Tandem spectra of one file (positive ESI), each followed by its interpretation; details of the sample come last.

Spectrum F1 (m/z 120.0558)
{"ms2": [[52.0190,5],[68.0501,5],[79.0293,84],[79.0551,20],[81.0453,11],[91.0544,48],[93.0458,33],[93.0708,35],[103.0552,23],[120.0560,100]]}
Composition C6H6N3+; not identified further. RT 0.1 min.
Peak assignments: 52.0190: C3H2N+ (C3H4N2 lost) | 79.0293: C4H3N2+ (C2H3N lost) | 81.0453: C4H5N2+ (C2HN lost) | 93.0458: C5H5N2+ (HCN lost) | 120.0560: precursor

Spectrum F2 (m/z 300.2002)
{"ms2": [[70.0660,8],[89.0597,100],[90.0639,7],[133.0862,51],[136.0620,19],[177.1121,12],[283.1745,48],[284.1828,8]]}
Hexaethylene glycol, OCCOCCOCCOCCOCCOCCO; C12H26O7, [M+NH4]+. No standard was run. Class: Organooxygen compounds. RT 1.6 min.
Ranked candidates for C12H26O7 [M+NH4]+: Hexaethylene glycol, OCCOCCOCCOCCOCCOCCO (0.92) | none of these (0.08)
Peak assignments: 89.0597: C4H9O2+ from *CCOCCO | 133.0862: C6H13O3+ from *CCOCCOCCO | 283.1745: C12H27O7+ (NH3 lost)

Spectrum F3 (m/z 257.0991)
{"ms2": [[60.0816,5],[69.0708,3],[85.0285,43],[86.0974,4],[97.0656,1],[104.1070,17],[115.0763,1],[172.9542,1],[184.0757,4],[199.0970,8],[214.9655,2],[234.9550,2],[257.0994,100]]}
Ion C10H18NaO6+, likely [M+Na]+ of C10H18O6; structure open. Another ion of the same compound would help confirm this. RT 2.0 min.
Peak assignments: 69.0708: C5H9+ | 85.0285: C4H5O2+ | 199.0970: C10H15O4+ (H3NaO2 lost) | 257.0994: precursor

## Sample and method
Source: Mus musculus
Acquired on: Q-Exactive
Preparation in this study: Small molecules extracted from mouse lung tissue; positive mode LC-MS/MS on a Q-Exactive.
Setting: On counter
Genotype: LDLR knockout
Method: positive mode LC-MS/MS, Q-Exactive
Latitude and longitude as deposited: 32.84 N, 117.26 W
Medium: high-fat diet
Material: lung tissue
Time: 8 weeks
Treatment: air control
Title: Mouse Lung Tissue Extract
